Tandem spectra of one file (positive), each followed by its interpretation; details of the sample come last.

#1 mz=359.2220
81.0701 26 C6H9+
83.0493 44 C5H7O+
93.0700 25 C7H9+
95.0856 24 C7H11+
105.0700 39 C8H9+
109.1012 41 C8H13+
119.0856 28 C9H11+
131.0856 29 C10H11+
143.0856 30 C11H11+
145.1013 37
157.1013 35 C12H13+
171.1170 28 C13H15+
197.1325 40 C15H17+
243.1382 47 C16H19O2+
253.1953 23 C19H25+
281.1902 84 C20H25O+ (loss of C2H6O3)
299.2007 45 C20H27O2+ (loss of C2H4O2)
359.2207 100 precursor
Which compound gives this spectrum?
Ion formula C22H31O4+; adduct and structure open. (p = 1.00). RT = 9.9 min

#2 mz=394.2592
81.0701 37 C6H9+
83.0494 43 C5H7O+
105.0700 49 C8H9+
109.1013 87 C8H13+
119.0857 37 C9H11+
131.0857 41 C10H11+
133.1013 33
143.0858 46 C11H11+
145.1013 49
157.1015 53 C12H13+
159.1170 33 C12H15+
169.1014 37 C13H13+
171.1171 80 C13H15+
197.1327 65 C15H17+
243.1383 78
253.1954 64 C19H25+
281.1903 80 C20H25O+
299.2009 100 C20H27O2+ (loss of C2H9NO3)
Identity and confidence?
Likely formula C22H32O5 ([M+NH4]+, ion C22H36NO5+). (p = 1.00). RT = 9.9 min

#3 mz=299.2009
81.0701 26 C6H9+
93.0700 17 C7H9+
95.0856 27 C7H11+
105.0700 28 C8H9+
107.0856 29 C8H11+
109.1013 32 C8H13+
119.0857 20 C9H11+
131.0857 20 C10H11+
135.0806 40 C9H11O+
143.0857 17 C11H11+
145.1013 23
157.1015 21 C12H13+
159.1171 20 C12H15+
171.1171 19 C13H15+
197.1328 27 C15H17+
253.1957 20 C19H25+ (loss of CH2O2)
281.1902 26 C20H25O+ (loss of H2O)
299.2016 100 precursor
What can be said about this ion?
Ion formula C20H27O2+; adduct and structure open. (p = 1.00). RT = 9.9 min

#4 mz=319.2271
81.0701 26 C6H9+
93.0700 32 C7H9+
95.0856 23 C7H11+
107.0857 23 C8H11+
109.1013 25 C8H13+
119.0857 18 C9H11+
121.1013 38
133.1013 20
145.1014 18
149.0963 17 C10H13O+
151.0756 15 C9H11O2+
159.1171 20 C12H15+
173.1328 14 C13H17+
207.1381 15 C13H19O2+
245.1539 19 C16H21O2+ (loss of C4H10O)
283.2056 23 C20H27O+ (loss of 2 H2O)
301.2161 100 C20H29O2+ (loss of H2O)
319.2266 41 precursor
Annotation?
Ion formula C20H31O3+; adduct and structure open. (p = 1.00). RT = 9.9 min

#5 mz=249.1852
95.0856 8 C7H11+
107.0856 10 C8H11+
121.1012 7
133.1012 12
147.1169 12 C11H15+
161.1326 8 C12H17+ (loss of C4H8O2)
163.1482 15 C12H19+ (loss of C4H6O2)
165.1275 7 C11H17O+ (loss of C5H8O)
171.1169 7 C13H15+ (loss of C3H10O2)
173.1326 14 C13H17+ (loss of C3H8O2)
177.1638 8 C13H21+ (loss of C3H4O2)
189.1639 11 C14H21+ (loss of C2H4O2)
203.1796 15 C15H23+ (loss of CH2O2)
207.1744 9 C14H23O+ (loss of C2H2O)
213.1639 39 C16H21+ (loss of 2 H2O)
221.1902 8 C15H25O+ (loss of CO)
231.1745 23 C16H23O+ (loss of H2O)
249.1850 100 precursor
Identity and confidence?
Ion formula C16H25O2+; adduct and structure open. (p = 1.00). RT = 10.0 min

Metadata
Source given for the study: environmental samples
Instrument: Q Exactive
Study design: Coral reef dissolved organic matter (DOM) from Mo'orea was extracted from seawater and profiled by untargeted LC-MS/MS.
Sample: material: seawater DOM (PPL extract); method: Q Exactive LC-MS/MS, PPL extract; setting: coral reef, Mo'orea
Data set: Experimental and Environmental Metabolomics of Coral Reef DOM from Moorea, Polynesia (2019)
